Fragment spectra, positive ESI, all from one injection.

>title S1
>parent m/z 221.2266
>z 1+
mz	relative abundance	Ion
95.085	999	C7H11+
81.070	823	C6H9+
109.101	659	C8H13+
187.117	613
178.111	569
67.055	517	C5H7+
123.117	351	C9H15+
203.179	319
221.225	188	C16H29+ (precursor)
137.133	161	C10H17+
69.070	138	C5H9+
119.086	133
121.101	132	C9H13+
156.969	126
133.101	105
107.085	103	C8H11+
93.070	94	C7H9+
169.106	91
147.117	90
151.148	86	C11H19+
55.055	80	C4H7+
57.070	79	C4H9+
The ion is C16H29+. Estimated probability 0.99. Retention time: 433 s.

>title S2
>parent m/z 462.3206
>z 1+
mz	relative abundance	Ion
462.321	999	C27H44NO5+ (precursor)
137.060	343	C8H9O2+
133.028	277	C8H5O2+
165.078	262	C9H11NO2+•
298.274	210	C18H36NO2+
158.153	173	C9H20NO+
184.133	127	C10H18NO2+
164.071	121	C9H10NO2+
278.212	99	C17H28NO2+
81.070	95	C6H9+
165.055	82	C9H9O3+
444.309	79
287.164	45	C18H23O3+
322.201	41	C18H28NO4+
177.091	41	C11H13O2+
145.065	40	C10H9O+
166.086	38	C9H12NO2+
95.085	38	C7H11+
69.070	36	C5H9+
165.091	36	C10H13O2+
121.101	32	C9H13+
159.080	31	C11H11O+
The ion is C27H44NO5+. Estimated probability 0.95. Retention time: 433 s.

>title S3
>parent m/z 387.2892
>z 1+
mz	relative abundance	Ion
191.106	999	C12H15O2+
175.112	506	C12H15O+
177.091	465	C11H13O2+
205.122	426	C13H17O2+
387.289	416	C25H39O3+ (precursor)
151.075	392	C9H11O2+
189.127	329	C13H17O+
161.096	100	C11H13O+
135.080	83	C9H11O+
369.279	64	C25H37O2+
95.085	62	C7H11+
81.070	55	C6H9+
187.112	51	C13H15O+
192.110	50
203.142	49	C14H19O+
173.095	49	C12H13O+
69.070	46	C5H9+
206.126	39
219.138	39
83.086	25
165.090	23
139.075	23
Ion formula probably C25H39O3+. Estimated probability 0.89. Retention time: 442 s.

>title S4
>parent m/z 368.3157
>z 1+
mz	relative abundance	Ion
70.065	999	C4H8N+
368.316	178	C22H42NO3+ (precursor)
C22H42NO3+; most likely C22H41NO3 as [M+H]+. No structure assigned. Likely class: Carboxylic acids and derivatives. Estimated probability 0.96. Retention time: 451 s.
Candidates for C22H41NO3 [M+H]+, with the chance of each: 19% 1-heptadecanoylpyrrolidine-2-carboxylic acid, CCCCCCCCCCCCCCCCC(=O)N1CCCC1C(=O)O (in silico); 81% none of these

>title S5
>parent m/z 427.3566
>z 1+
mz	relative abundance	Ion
165.091	999	C10H13O2+
203.107	410	C13H15O2+
427.357	200	C29H47O2+ (precursor)
69.070	115	C5H9+
189.091	108	C12H13O2+
149.096	77	C10H13O+
83.086	75	C6H11+
191.107	68	C12H15O2+
71.086	66	C5H11+
95.085	34
97.101	33
111.117	32
231.139	29
109.101	29
217.123	28
81.070	28
85.101	28
57.070	27
137.096	27
166.094	24
215.275	22
67.054	22
The ion is C29H47O2+. Estimated probability 0.99. Retention time: 453 s.

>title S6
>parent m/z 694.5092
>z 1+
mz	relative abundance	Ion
307.262	999	C20H35O2+
89.060	340	C4H9O2+
81.070	236	C6H9+
95.085	204	C7H11+
133.086	168	C6H13O3+
67.055	158	C5H7+
308.267	85
109.101	78	C8H13+
69.070	50	C5H9+
83.086	44	C6H11+
177.112	36
123.117	34
87.044	34
93.070	30
121.101	29
55.055	26
325.273	25
311.041	23
319.365	22
107.086	21
C36H72NO11+; most likely C36H68O11 as [M+NH4]+. No structure assigned. Likely class: Fatty Acyls. Estimated probability 0.91. Retention time: 467 s.
Candidates for C36H68O11 [M+NH4]+, with the chance of each: 22% CCCCCC=CCC=CCCCCCCCC(=O)OCCOCCOCCOCCOCCOCCOCCOCCOCCO (in silico); 78% none of these

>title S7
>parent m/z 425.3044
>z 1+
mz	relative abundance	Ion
425.304	999	C28H41O3+ (precursor)
81.070	358	C6H9+
109.101	278	C8H13+
95.085	105	C7H11+
133.101	102	C10H13+
267.172	83
105.070	79	C8H9+
155.106	79	C9H15O2+
67.055	65	C5H7+
99.080	63	C6H11O+
107.086	63	C8H11+
69.070	59	C5H9+
215.856	43
130.026	42
61.903	38
The ion is C28H41O3+. Likely class: Steroids and steroid derivatives. Estimated probability 0.91. Retention time: 468 s.

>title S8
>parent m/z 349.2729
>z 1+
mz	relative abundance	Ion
349.273	999	C22H37O3+ (precursor)
179.143	675	C12H19O+
123.080	232	C8H11O+
293.210	108	C18H29O3+
81.070	44	C6H9+
95.085	34	C7H11+
109.065	33	C7H9O+
121.101	31	C9H13+
241.150	22
306.846	21
83.086	20
71.085	20
67.055	19
189.163	18
151.110	18
149.133	18
The ion is C22H37O3+. Estimated probability 0.99. Retention time: 477 s.

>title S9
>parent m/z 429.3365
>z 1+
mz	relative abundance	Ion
167.070	999	C9H11O3+
69.070	318	C5H9+
97.101	110	C7H13+
151.076	105	C9H11O2+
95.085	95	C7H11+
57.070	89	C4H9+
429.332	79	C28H45O3+ (precursor)
111.117	73	C8H15+
81.070	70	C6H9+
96.991	60
92.125	58
70.927	54
The ion is C28H45O3+. Likely class: Prenol lipids. Estimated probability 1.00. Retention time: 492 s.

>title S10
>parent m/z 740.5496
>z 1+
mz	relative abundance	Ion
309.279	999	C20H37O2+
89.060	507	C4H9O2+
133.086	149	C6H13O3+
500.935	79
619.689	75
390.388	75
329.020	69
432.283	69
221.747	61
C38H78NO12+; most likely C38H74O12 as [M+NH4]+. No structure assigned. Likely class: Fatty Acyls. Estimated probability 0.95. Retention time: 495 s.
Candidates for C38H74O12 [M+NH4]+, with the chance of each: 22% CCCCCCCCC=CCCCCCCCC(=O)OCCOCCOCCOCCOCCOCCOCCOCCOCCOCCO (in silico); 78% none of these

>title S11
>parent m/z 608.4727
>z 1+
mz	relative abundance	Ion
309.278	999	C20H37O2+
89.060	124
310.282	101
133.086	62
69.070	33
81.070	28
95.085	24
83.086	21
C32H66NO9+; most likely C32H62O9 as [M+NH4]+. No structure assigned. Estimated probability 0.99. Retention time: 498 s.
Candidates for C32H62O9 [M+NH4]+, with the chance of each: 21% CCCCCCCCC=CCCCCCCCC(=O)OCCOCCOCCOCCOCCOCCOCCO (in silico); 79% none of these

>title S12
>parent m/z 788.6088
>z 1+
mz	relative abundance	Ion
89.060	999	C4H9O2+
133.086	444	C6H13O3+
71.086	224	C5H11+
85.101	209	C6H13+
57.070	184	C4H9+
177.113	132	C8H17O4+
87.044	121	C4H7O2+
117.091	119	C6H13O2+
73.065	94	C4H9O+
97.101	46	C7H13+
83.086	30
111.116	27
281.860	25
134.089	25
142.061	25
199.135	24
306.780	24
66.975	21
C40H86NO13+; most likely C40H82O13 as [M+NH4]+. No structure assigned. Estimated probability 0.98. Retention time: 505 s.
Candidates for C40H82O13 [M+NH4]+, with the chance of each: 30% CCCCCCCCCCCCCCCCOCCOCCOCCOCCOCCOCCOCCOCCOCCOCCOCCOCCO; 70% none of these

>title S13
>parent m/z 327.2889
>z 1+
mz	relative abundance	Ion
71.086	999	C5H11+
81.070	886	C6H9+
57.070	876	C4H9+
141.127	774	C9H17O+
97.101	689	C7H13+
83.086	654	C6H11+
69.070	633	C5H9+
95.086	611	C7H11+
67.055	447	C5H7+
123.117	439	C9H15+
109.101	418	C8H13+
245.227	373	C18H29+
111.117	351	C8H15+
107.086	346	C8H11+
299.258	341	C18H35O3+
263.237	284	C18H31O+
133.102	256	C10H13+
147.118	233	C11H15+
55.055	213	C4H7+
253.252	181	C17H33O+
79.054	176	C6H7+
119.085	143	C9H11+
The ion is C20H39O3+. Estimated probability 1.00. Retention time: 505 s.

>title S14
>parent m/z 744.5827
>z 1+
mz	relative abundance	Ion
89.060	999	C4H9O2+
133.086	552	C6H13O3+
57.070	242	C4H9+
71.086	236	C5H11+
85.101	208	C6H13+
177.112	137	C8H17O4+
73.065	112	C4H9O+
87.044	93	C4H7O2+
111.117	38
97.101	37
117.091	36
83.086	30
357.339	27
716.329	27
657.475	26
620.531	26
411.861	25
131.071	25
524.957	24
341.096	22
338.099	21
99.116	21
C38H82NO12+; most likely C38H78O12 as [M+NH4]+. No structure assigned. Estimated probability 0.97. Retention time: 506 s.
Candidates for C38H78O12 [M+NH4]+, with the chance of each: 44% CCCCCCCCCCCCCCCCOCCOCCOCCOCCOCCOCCOCCOCCOCCOCCOCCO; 56% none of these

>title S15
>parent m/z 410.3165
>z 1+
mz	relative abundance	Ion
151.075	999	C9H11O2+
191.107	456	C12H15O2+
81.070	288	C6H9+
189.091	253	C12H13O2+
410.316	249	C28H42O2+ (precursor)
150.067	174
95.086	159	C7H11+
109.101	158	C8H13+
121.101	137	C9H13+
203.107	114	C13H15O2+
135.117	109	C10H15+
206.130	107	C13H18O2+•
123.117	102	C9H15+
107.086	97	C8H11+
203.179	51
152.081	51
165.092	45
93.070	40	C7H9+
177.091	38	C11H13O2+
69.070	37	C5H9+
149.133	37	C11H17+
163.075	35	C10H11O2+
Level 3: related to the [M]+ ion of delta-Tocotrienol, CC(C)=CCCC(C)=CCCC(C)=CCCC1(C)CCc2cc(O)cc(C)c2O1, with +CH2 (+14.0157 Da). Ion formula C28H42O2+. Suggests one more CH2 (methylated form or homolog). Treat the relationship as a lead only. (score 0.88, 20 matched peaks). Retention time: 548 s.

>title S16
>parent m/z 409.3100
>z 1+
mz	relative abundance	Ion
151.075	999	C9H11O2+
191.107	414	C12H15O2+
81.070	295	C6H9+
409.310	240	C28H41O2+ (precursor)
95.086	208	C7H11+
109.101	162	C8H13+
189.091	162	C12H13O2+
121.101	158	C9H13+
150.068	119	C9H10O2+•
203.180	118	C15H23+
107.085	116	C8H11+
135.117	116	C10H15+
93.070	72	C7H9+
147.117	67	C11H15+
205.123	63	C13H17O2+
203.107	59	C13H15O2+
165.092	54	C10H13O2+
69.070	50	C5H9+
123.116	47	C9H15+
105.070	37
184.025	34
187.148	33
The ion is C28H41O2+. Estimated probability 0.99. Retention time: 549 s.
Candidates for C28H42O3 [M+H-H2O]+, with the chance of each: 13% 13'-Hydroxy-gamma-tocotrienol, CC(=CCCC(C)=CCCC(C)=CCCC1(C)CCc2cc(O)c(C)c(C)c2O1)CO; 87% none of these

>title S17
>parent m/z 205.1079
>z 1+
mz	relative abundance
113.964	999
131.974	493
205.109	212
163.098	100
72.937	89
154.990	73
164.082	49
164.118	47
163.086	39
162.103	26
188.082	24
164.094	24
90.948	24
No annotation. Retention time: 705 s.

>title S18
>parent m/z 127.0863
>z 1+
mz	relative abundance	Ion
85.076	999	C4H9N2+
127.087	688	C6H11N2O+ (precursor)
59.061	543	C2H7N2+
69.034	177	C4H5O+
116.972	152
57.935	149
118.967	125
58.066	117	C3H8N+
68.050	112	C4H6N+
86.060	101	C4H8NO+
86.096	81
99.092	72	C5H11N2+
109.076	67	C6H9N2+
86.079	67
60.045	48	C2H6NO+
84.045	48	C4H6NO+
110.060	46	C6H8NO+
59.931	42
84.056	41
85.040	39
69.070	39
117.960	37
C6H11N2O+; most likely C6H10N2O as [M+H]+. No structure assigned. Estimated probability 0.90. Retention time: 708 s.
Candidates for C6H10N2O [M+H]+, with the chance of each: 45% 2,4-dimethyl-4,5-dihydro-1H-pyrimidin-6-one, CC1=NC(C)CC(=O)N1; 6% 2-methyl-1,4,5,6-tetrahydro-1,3-diazepin-7-one, CC1=NCCCC(=O)N1; 49% none of these

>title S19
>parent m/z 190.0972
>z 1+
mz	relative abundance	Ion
148.087	999	C8H10N3+
107.060	474	C6H7N2+
190.095	415
66.034	96	C4H4N+
172.087	91	C10H10N3+
149.091	91
173.082	85
149.081	37
125.071	35
108.063	31
149.071	28
108.056	26
140.034	23
C10H12N3O+; most likely C10H11N3O as [M+H]+. No structure assigned. Estimated probability 0.96. Retention time: 714 s.
Candidates for C10H11N3O [M+H]+, with the chance of each: 7% 1-(5,7-dimethylimidazo[1,2-c]pyrimidin-2-yl)ethanone, CC(=O)c1cn2c(C)nc(C)cc2n1; 3% 1-(5,7-dimethylimidazo[1,2-a]pyrimidin-2-yl)ethanone, CC(=O)c1cn2c(C)cc(C)nc2n1; 90% none of these

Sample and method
Sample origin: Homo sapiens
Mass spectrometer: Q Exactive
Sample: material: stool; method: C18 reverse phase, positive mode, Q Exactive; treatment: sleep restriction/sleep loss; extract: ethanol-water (9:1); time: visit 1
Study: ONR Primary - Stool
